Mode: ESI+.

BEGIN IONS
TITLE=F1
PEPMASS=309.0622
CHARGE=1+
43.017 213 C2H3O+
68.996 210 C3HO2+
71.012 296 C3H3O2+
77.038 141 C6H5+
79.053 84 C6H7+
83.012 999 C4H3O2+
83.048 110 C5H7O+
91.052 157
95.012 105 C5H3O2+
95.049 112 C6H7O+
107.012 218
111.043 134 C6H7O2+ (loss of C8H6O6)
121.027 77 C7H5O2+ (loss of C7H8O6)
123.007 132
123.043 159 C7H7O2+ (loss of C7H6O6)
151.039 138 C8H7O3+ (loss of C6H6O5)
153.018 393 C7H5O4+ (loss of C7H8O4)
161.023 209 C9H5O3+ (loss of C5H8O5)
161.059 247 C10H9O2+ (loss of C4H4O6)
181.012 76 C8H5O5+ (loss of C6H8O3)
207.031 86
239.054 148 C11H11O6+ (loss of C3H2O2)
END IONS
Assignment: Likely formula C14H12O8 ([M+H]+, ion C14H13O8+). It comes off at 173 s.

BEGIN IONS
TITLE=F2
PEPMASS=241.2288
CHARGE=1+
43.054 81 C3H7+ (loss of C11H22N2O)
55.053 474 C4H7+ (loss of C10H22N2O)
56.049 102 C3H6N+ (loss of C11H23NO)
60.043 368 C2H6NO+ (loss of C12H23N)
72.046 47
83.085 482 C6H11+ (loss of C8H18N2O)
93.034 55
100.111 708 C6H14N+ (loss of C8H15NO)
112.112 118 C7H14N+ (loss of C7H15NO)
116.001 151
126.127 161 C8H16N+ (loss of C6H13NO)
142.123 794
182.191 77
197.200 56 C12H25N2+ (loss of C2H4O)
199.215 461 C12H27N2+ (loss of C2H2O)
199.872 45
224.200 999 C14H26NO+ (loss of NH3)
225.205 47
241.226 247 precursor
END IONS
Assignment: Likely formula C14H28N2O ([M+H]+, ion C14H29N2O+). It comes off at 173 s.

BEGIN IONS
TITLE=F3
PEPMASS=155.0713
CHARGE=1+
43.017 794 C2H3O+ (loss of C6H8O2)
51.023 799 C4H3+ (loss of C4H8O3)
51.067 90
56.963 635
65.038 999 C5H5+ (loss of C3H6O3)
67.941 121
69.031 693
72.935 200
77.038 463 C6H5+ (loss of C2H6O3)
99.005 424
112.050 353
END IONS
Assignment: Likely formula C8H10O3 ([M+H]+, ion C8H11O3+). It comes off at 175 s.
Structure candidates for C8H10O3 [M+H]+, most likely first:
49% Syringol, COc1cccc(OC)c1O
4% [(E)-but-2-enoyl] (E)-but-2-enoate, CC=CC(=O)OC(=O)C=CC
47% not listed

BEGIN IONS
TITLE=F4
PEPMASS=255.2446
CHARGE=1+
41.037 62
43.017 72 C2H3O+
43.053 20
44.048 376 C2H6N+
55.053 999 C4H7+
57.069 34
58.064 100 C3H8N+ (loss of C12H23NO)
60.043 65 C2H6NO+ (loss of C13H25N)
70.065 27
72.080 68 C4H10N+ (loss of C11H21NO)
74.059 88
83.085 346 C6H11+ (loss of C9H20N2O)
100.112 41 C6H14N+ (loss of C9H17NO)
110.097 22
112.112 54 C7H14N+ (loss of C8H17NO)
114.127 246 C7H16N+ (loss of C8H15NO)
END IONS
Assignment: Likely formula C15H30N2O ([M+H]+, ion C15H31N2O+). It comes off at 175 s.

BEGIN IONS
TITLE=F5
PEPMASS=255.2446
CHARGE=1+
41.038 41 C3H5+
43.017 73 C2H3O+
43.054 28
44.049 334 C2H6N+
55.053 999 C4H7+
56.049 43 C3H6N+ (loss of C12H25NO)
57.069 33
58.065 87 C3H8N+ (loss of C12H23NO)
60.043 37
74.059 65 C3H8NO+ (loss of C12H23N)
81.069 48 C6H9+ (loss of C9H22N2O)
82.065 22
83.085 189 C6H11+ (loss of C9H20N2O)
97.075 32
100.111 74 C6H14N+ (loss of C9H17NO)
114.127 147 C7H16N+ (loss of C8H15NO)
END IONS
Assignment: Likely formula C15H30N2O ([M+H]+, ion C15H31N2O+). It comes off at 176 s.

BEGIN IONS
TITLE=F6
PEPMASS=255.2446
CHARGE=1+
41.038 28
43.016 78
43.053 26
44.048 355 C2H6N+
55.053 999 C4H7+
56.048 48 C3H6N+ (loss of C12H25NO)
57.068 34
58.064 27
60.043 31
69.056 24
72.079 40 C4H10N+ (loss of C11H21NO)
74.059 49 C3H8NO+ (loss of C12H23N)
81.069 35
83.085 127 C6H11+ (loss of C9H20N2O)
87.090 23
95.083 33
96.080 21
100.111 110 C6H14N+ (loss of C9H17NO)
112.109 21
114.127 142 C7H16N+ (loss of C8H15NO)
126.127 29
182.189 23
END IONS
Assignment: Likely formula C15H30N2O ([M+H]+, ion C15H31N2O+). It comes off at 178 s.

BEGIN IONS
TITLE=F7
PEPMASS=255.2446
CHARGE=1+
41.037 111
42.033 53 C2H4N+
43.054 48 C3H7+
44.049 386 C2H6N+
55.053 999 C4H7+
56.049 46 C3H6N+ (loss of C12H25NO)
57.068 55
58.064 62 C3H8N+ (loss of C12H23NO)
60.043 65
68.049 59 C4H6N+ (loss of C11H25NO)
70.065 40
74.059 132 C3H8NO+ (loss of C12H23N)
79.053 34
81.069 34
83.085 219 C6H11+ (loss of C9H20N2O)
95.073 30
100.112 49 C6H14N+ (loss of C9H17NO)
114.127 250 C7H16N+ (loss of C8H15NO)
124.112 27
135.044 32
154.147 39
182.190 42
END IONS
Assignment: Likely formula C15H30N2O ([M+H]+, ion C15H31N2O+). It comes off at 180 s.

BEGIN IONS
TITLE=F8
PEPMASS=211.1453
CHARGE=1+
43.017 32
43.054 282 C3H7+ (loss of C8H12N2O2)
44.048 359 C2H6N+ (loss of C9H13NO2)
55.017 43
58.028 175
68.049 94
70.064 999 C4H8N+ (loss of C7H11NO2)
72.043 223 C3H6NO+ (loss of C8H13NO)
72.079 101
80.048 29
94.065 41
104.959 24
120.949 60
125.072 53
138.126 62 C9H16N+ (loss of C2H3NO2)
154.073 68
END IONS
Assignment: C11H18N2O2, [M+H]+: Cyclo(proline-leucine) or an isomer (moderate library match). CC(C)CC1NC(=O)C2CCCN2C1=O. It comes off at 181 s.

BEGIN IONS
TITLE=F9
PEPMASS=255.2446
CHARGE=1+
43.017 56 C2H3O+
44.049 211 C2H6N+
55.053 262 C4H7+
56.049 35
60.043 84
72.044 65 C3H6NO+ (loss of C12H25N)
83.085 260 C6H11+ (loss of C9H20N2O)
86.058 114
93.971 73
100.111 194 C6H14N+ (loss of C9H17NO)
114.053 40
114.127 502 C7H16N+ (loss of C8H15NO)
156.137 999 C9H18NO+ (loss of C6H13N)
169.046 56
197.078 65
211.218 105
213.232 782 C13H29N2+ (loss of C2H2O)
223.745 30
224.201 626
224.242 21
237.111 103
255.243 671 precursor
END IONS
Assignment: Ion formula C15H31N2O+; adduct and structure open. It comes off at 182 s.

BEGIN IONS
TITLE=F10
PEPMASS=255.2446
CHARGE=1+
41.037 31
43.017 61 C2H3O+
44.048 281 C2H6N+
55.053 999 C4H7+
58.064 139 C3H8N+ (loss of C12H23NO)
60.043 21
69.056 57
70.940 36
74.060 76 C3H8NO+ (loss of C12H23N)
81.069 34
83.084 206 C6H11+ (loss of C9H20N2O)
84.080 21
88.981 65
93.068 65 C7H9+ (loss of C8H22N2O)
96.081 77 C6H10N+ (loss of C9H21NO)
100.112 166 C6H14N+ (loss of C9H17NO)
104.050 42
112.112 42 C7H14N+ (loss of C8H17NO)
114.127 251 C7H16N+ (loss of C8H15NO)
114.855 28
156.138 44 C9H18NO+ (loss of C6H13N)
END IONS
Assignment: Likely formula C15H30N2O ([M+H]+, ion C15H31N2O+). It comes off at 182 s.

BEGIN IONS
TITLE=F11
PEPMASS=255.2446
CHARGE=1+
44.048 580 C2H6N+
44.069 24
55.052 87
73.074 83
81.069 78 C6H9+ (loss of C9H22N2O)
83.084 395 C6H11+ (loss of C9H20N2O)
86.059 131 C4H8NO+ (loss of C11H23N)
99.038 100
100.111 114 C6H14N+ (loss of C9H17NO)
114.090 71 C6H12NO+ (loss of C9H19N)
114.126 376
142.121 97 C8H16NO+ (loss of C7H15N)
153.140 107
156.137 999 C9H18NO+ (loss of C6H13N)
156.161 25
166.156 106
182.188 171 C12H24N+ (loss of C3H7NO)
197.078 115
198.083 54
213.233 293
224.200 447 C14H26NO+ (loss of CH5N)
237.107 156
END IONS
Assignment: Ion formula C15H31N2O+; adduct and structure open. It comes off at 183 s.

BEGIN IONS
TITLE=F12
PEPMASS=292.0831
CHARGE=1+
83.010 46
190.049 50 C10H8NO3+ (loss of C4H6O3)
191.032 60 C10H7O4+ (loss of C4H7NO2)
191.231 48
215.012 68
246.077 22
247.060 67
250.956 48
251.022 100
256.062 38
264.164 181
274.070 280 C14H12NO5+ (loss of H2O)
274.997 22
275.055 999 C14H11O6+ (loss of NH3)
292.081 892 precursor
END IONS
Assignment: Ion formula C14H14NO6+; adduct and structure open. It comes off at 189 s.

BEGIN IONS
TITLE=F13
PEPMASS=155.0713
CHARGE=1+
41.046 94
43.017 478 C2H3O+ (loss of C6H8O2)
43.052 45
45.033 196 C2H5O+ (loss of C6H6O2)
53.037 999 C4H5+ (loss of C4H6O3)
55.055 213 C4H7+ (loss of C4H4O3)
57.032 456 C3H5O+ (loss of C5H6O2)
67.055 387
71.011 396 C3H3O2+ (loss of C5H8O)
79.053 606 C6H7+ (loss of C2H4O3)
81.069 830 C6H9+ (loss of C2H2O3)
85.028 336 C4H5O2+ (loss of C4H6O)
97.065 84 C6H9O+ (loss of C2H2O2)
109.067 663
128.008 43
END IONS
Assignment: Ion formula C8H11O3+; adduct and structure open. It comes off at 197 s.

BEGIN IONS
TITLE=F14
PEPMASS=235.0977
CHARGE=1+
55.016 63
56.963 55
77.038 61 C6H5+ (loss of C7H10O4)
91.053 103 C7H7+ (loss of C6H8O4)
103.052 95
115.052 195
116.061 101 C9H8+•
127.053 414 C10H7+ (loss of C3H8O4)
128.061 999 C10H8+•
129.068 443 C10H9+ (loss of C3H6O4)
131.049 176 C9H7O+ (loss of C4H8O3)
135.043 68 C8H7O2+ (loss of C5H8O2)
139.053 48 C11H7+ (loss of C2H8O4)
145.064 220 C10H9O+ (loss of C3H6O3)
147.043 86 C9H7O2+ (loss of C4H8O2)
157.064 274 C11H9O+ (loss of C2H6O3)
159.043 115 C10H7O2+ (loss of C3H8O2)
160.051 57
168.056 65
173.058 120 C11H9O2+ (loss of C2H6O2)
174.066 68
184.050 73
END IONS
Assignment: Ion formula C13H15O4+; adduct and structure open. It comes off at 211 s.

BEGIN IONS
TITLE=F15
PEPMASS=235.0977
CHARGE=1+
105.069 54 C8H9+ (loss of C5H6O4)
117.070 49 C9H9+ (loss of C4H6O4)
128.061 116 C10H8+•
129.067 54
131.050 55
131.085 78 C10H11+ (loss of C3H4O4)
141.070 108 C11H9+ (loss of C2H6O4)
157.065 312
158.072 82
159.079 98 C11H11O+ (loss of C2H4O3)
161.060 70 C10H9O2+ (loss of C3H6O2)
168.058 35
169.064 69 C12H9O+ (loss of CH6O3)
174.067 325 C11H10O2+•
185.060 755 C12H9O2+ (loss of CH6O2)
186.067 107 C12H10O2+•
187.074 65 C12H11O2+ (loss of CH4O2)
188.048 35
189.090 191 C12H13O2+ (loss of CH2O2)
202.063 134
217.086 999 C13H13O3+ (loss of H2O)
235.094 63 precursor
END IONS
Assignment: Likely formula C13H14O4 ([M+H]+, ion C13H15O4+). It comes off at 213 s.

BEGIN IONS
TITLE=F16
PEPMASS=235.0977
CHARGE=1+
53.038 63 C4H5+ (loss of C9H10O4)
91.053 166 C7H7+ (loss of C6H8O4)
103.052 101
107.049 49 C7H7O+ (loss of C6H8O3)
115.052 336 C9H7+ (loss of C4H8O4)
118.040 86
118.078 46
127.053 442 C10H7+ (loss of C3H8O4)
128.061 999 C10H8+•
129.068 460 C10H9+ (loss of C3H6O4)
131.049 479 C9H7O+ (loss of C4H8O3)
139.053 132 C11H7+ (loss of C2H8O4)
141.069 149 C11H9+ (loss of C2H6O4)
144.056 73
145.064 179 C10H9O+ (loss of C3H6O3)
146.035 76
156.057 76
157.065 342 C11H9O+ (loss of C2H6O3)
159.043 61 C10H7O2+ (loss of C3H8O2)
173.059 87 C11H9O2+ (loss of C2H6O2)
174.067 154 C11H10O2+•
185.059 190 C12H9O2+ (loss of CH6O2)
END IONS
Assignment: Likely formula C13H14O4 ([M+H]+, ion C13H15O4+). It comes off at 213 s.

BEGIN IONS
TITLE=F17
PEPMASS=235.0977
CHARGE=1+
83.048 50 C5H7O+ (loss of C8H8O3)
127.053 50 C10H7+ (loss of C3H8O4)
128.061 115 C10H8+•
129.069 171 C10H9+ (loss of C3H6O4)
145.063 42 C10H9O+ (loss of C3H6O3)
155.079 39
157.065 340 C11H9O+ (loss of C2H6O3)
158.072 75
159.081 101
161.096 79
165.012 65
173.059 42 C11H9O2+ (loss of C2H6O2)
174.068 142
175.075 90 C11H11O2+ (loss of C2H4O2)
185.059 970 C12H9O2+ (loss of CH6O2)
186.070 52
187.072 32
189.091 124
199.074 80 C13H11O2+ (loss of 2 H2O)
202.061 103 C12H10O3+•
217.086 999 C13H13O3+ (loss of H2O)
235.094 118 precursor
END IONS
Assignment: Likely formula C13H14O4 ([M+H]+, ion C13H15O4+). It comes off at 215 s.

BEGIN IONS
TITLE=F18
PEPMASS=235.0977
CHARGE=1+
45.032 130
53.001 184 C3HO+ (loss of C10H14O3)
77.038 321 C6H5+ (loss of C7H10O4)
78.045 156 C6H6+•
91.055 213
103.052 121
107.048 108 C7H7O+ (loss of C6H8O3)
115.052 570
127.053 782 C10H7+ (loss of C3H8O4)
128.061 999 C10H8+•
129.069 612 C10H9+ (loss of C3H6O4)
131.048 294 C9H7O+ (loss of C4H8O3)
144.055 344 C10H8O+•
146.072 166 C10H10O+•
151.052 97
157.065 426
159.044 93
174.067 277 C11H10O2+•
175.073 135 C11H11O2+ (loss of C2H4O2)
185.059 165 C12H9O2+ (loss of CH6O2)
186.066 299 C12H10O2+•
201.056 90
END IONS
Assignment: Likely formula C13H14O4 ([M+H]+, ion C13H15O4+). It comes off at 216 s.

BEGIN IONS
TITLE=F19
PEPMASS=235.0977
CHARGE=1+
43.017 61 C2H3O+ (loss of C11H12O3)
129.071 194
131.046 79
131.085 35
133.099 48
141.070 159 C11H9+ (loss of C2H6O4)
145.063 52 C10H9O+ (loss of C3H6O3)
146.072 96
157.064 159 C11H9O+ (loss of C2H6O3)
158.083 84
161.058 55 C10H9O2+ (loss of C3H6O2)
174.068 48
176.001 56
185.059 999 C12H9O2+ (loss of CH6O2)
186.067 279
188.047 60
189.092 204
199.075 46 C13H11O2+ (loss of 2 H2O)
202.062 197 C12H10O3+•
203.074 46
205.084 48 C12H13O3+ (loss of CH2O)
217.085 777 C13H13O3+ (loss of H2O)
END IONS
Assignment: Likely formula C13H14O4 ([M+H]+, ion C13H15O4+). It comes off at 217 s.

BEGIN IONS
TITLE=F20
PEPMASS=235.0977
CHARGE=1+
55.017 108 C3H3O+ (loss of C10H12O3)
68.997 125 C3HO2+ (loss of C10H14O2)
69.033 255 C4H5O+ (loss of C9H10O3)
91.054 116 C7H7+ (loss of C6H8O4)
103.053 186 C8H7+ (loss of C5H8O4)
105.068 138 C8H9+ (loss of C5H6O4)
106.041 136 C7H6O+•
114.042 109
115.053 480 C9H7+ (loss of C4H8O4)
127.053 611 C10H7+ (loss of C3H8O4)
127.907 89
128.060 999 C10H8+•
139.053 88 C11H7+ (loss of C2H8O4)
141.067 213
144.058 122
146.035 55
152.060 87
157.065 341
160.051 69
161.058 248 C10H9O2+ (loss of C3H6O2)
174.066 278 C11H10O2+•
185.058 91 C12H9O2+ (loss of CH6O2)
END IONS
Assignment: Ion formula C13H15O4+; adduct and structure open. It comes off at 217 s.

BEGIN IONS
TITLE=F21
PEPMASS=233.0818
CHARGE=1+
43.017 213 C2H3O+ (loss of C11H10O3)
44.067 82
99.043 66 C5H7O2+ (loss of C8H6O2)
119.083 67
151.040 27
190.062 39
191.069 999 C11H11O3+ (loss of C2H2O)
233.079 325 precursor
END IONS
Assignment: Likely formula C13H12O4 ([M+H]+, ion C13H13O4+). It comes off at 217 s.
Structure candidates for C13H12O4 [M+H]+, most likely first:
22% Aloesone, CC(=O)Cc1cc(=O)c2c(C)cc(O)cc2o1
6% 2-acetonyl-5-hydroxy-7-methyl chromone, CC(=O)Cc1cc(=O)c2c(O)cc(C)cc2o1
72% not listed

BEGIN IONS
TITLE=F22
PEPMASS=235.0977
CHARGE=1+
53.937 95
56.964 130
65.038 83 C5H5+ (loss of C8H10O4)
72.936 96
79.053 84
80.964 101
83.011 57
115.052 214
116.062 130 C9H8+•
119.052 28
127.053 136 C10H7+ (loss of C3H8O4)
128.061 999 C10H8+•
128.987 34
131.049 183 C9H7O+ (loss of C4H8O3)
131.113 45
141.070 48 C11H9+ (loss of C2H6O4)
144.056 70
146.072 32
155.049 109 C11H7O+ (loss of C2H8O3)
157.063 149 C11H9O+ (loss of C2H6O3)
159.042 36
175.037 72 C10H7O3+ (loss of C3H8O)
END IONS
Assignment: Ion formula C13H15O4+; adduct and structure open. It comes off at 219 s.

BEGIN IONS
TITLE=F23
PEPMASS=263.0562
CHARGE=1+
41.037 58
67.017 571 C4H3O+ (loss of C9H8O5)
77.038 270 C6H5+ (loss of C7H6O6)
86.954 38
95.010 103
111.072 43
113.040 114
123.041 123
137.023 358 C7H5O3+ (loss of C6H6O3)
147.043 96 C9H7O2+ (loss of C4H4O4)
151.038 999 C8H7O3+ (loss of C5H4O3)
153.016 255
175.154 46
179.033 851 C9H7O4+ (loss of C4H4O2)
181.170 30
188.156 38
205.011 675
205.186 50
206.179 104
217.045 116
245.043 283 C13H9O5+ (loss of H2O)
245.251 30
END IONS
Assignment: Ion formula C13H11O6+; adduct and structure open. It comes off at 225 s.
Structure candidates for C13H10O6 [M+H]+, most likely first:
24% 4-hydroxy-6-[2-(2,4,5-trihydroxyphenyl)ethenyl]pyran-2-one, O=c1cc(O)cc(C=Cc2cc(O)c(O)cc2O)o1
19% 7-methyl-3-(3-oxobutanoyl)pyrano[3,2-c]pyran-2,5-dione, CC(=O)CC(=O)c1cc2c(=O)oc(C)cc2oc1=O
57% not listed

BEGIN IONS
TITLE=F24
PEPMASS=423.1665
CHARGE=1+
157.097 405
171.115 376 C13H15+
199.111 457 C14H15O+
215.107 580
217.121 399 C14H17O2+
227.144 329
241.122 279 C16H17O2+ (loss of C5H10O7)
255.137 482 C17H19O2+ (loss of C4H8O7)
257.117 528 C16H17O3+ (loss of C5H10O6)
271.132 641 C17H19O3+ (loss of C4H8O6)
283.132 272 C18H19O3+ (loss of C3H8O6)
285.111 264 C17H17O4+ (loss of C4H10O5)
299.126 781 C18H19O4+ (loss of C3H8O5)
301.141 641 C18H21O4+ (loss of C3H6O5)
311.127 264 C19H19O4+ (loss of C2H8O5)
315.157 567 C19H23O4+ (loss of C2H4O5)
327.125 380
331.153 570 C19H23O5+ (loss of C2H4O4)
363.142 999 C19H23O7+ (loss of C2H4O2)
373.125 412 C20H21O7+ (loss of CH6O2)
387.139 282 C21H23O7+ (loss of 2 H2O)
405.153 957 C21H25O8+ (loss of H2O)
END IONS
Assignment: Likely formula C21H26O9 ([M+H]+, ion C21H27O9+). It comes off at 229 s.

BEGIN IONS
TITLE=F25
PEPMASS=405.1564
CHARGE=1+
74.058 400
155.085 411 C12H11+
199.111 396 C14H15O+
211.113 811
211.938 256
227.134 206
255.137 815 C17H19O2+ (loss of C4H6O6)
257.117 281
269.116 502 C17H17O3+ (loss of C4H8O5)
271.093 326
271.131 296 C17H19O3+ (loss of C4H6O5)
273.114 201
283.132 841 C18H19O3+ (loss of C3H6O5)
283.839 257
285.148 310 C18H21O3+ (loss of C3H4O5)
315.158 782 C19H23O4+ (loss of C2H2O4)
317.137 220 C18H21O5+ (loss of C3H4O3)
331.151 999 C19H23O5+ (loss of C2H2O3)
343.952 400
361.161 422 C20H25O6+ (loss of CO2)
373.127 764 C20H21O7+ (loss of CH4O)
387.137 587
END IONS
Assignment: Ion formula C21H25O8+; adduct and structure open. It comes off at 230 s.

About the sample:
Source: Aspergillus parvulus
Mass spectrometer: 6545 Q-TOF LC/MS
Run details: setting: agar plate screening; strain: IBT 22039; medium: malt extract autolysate agar
Project: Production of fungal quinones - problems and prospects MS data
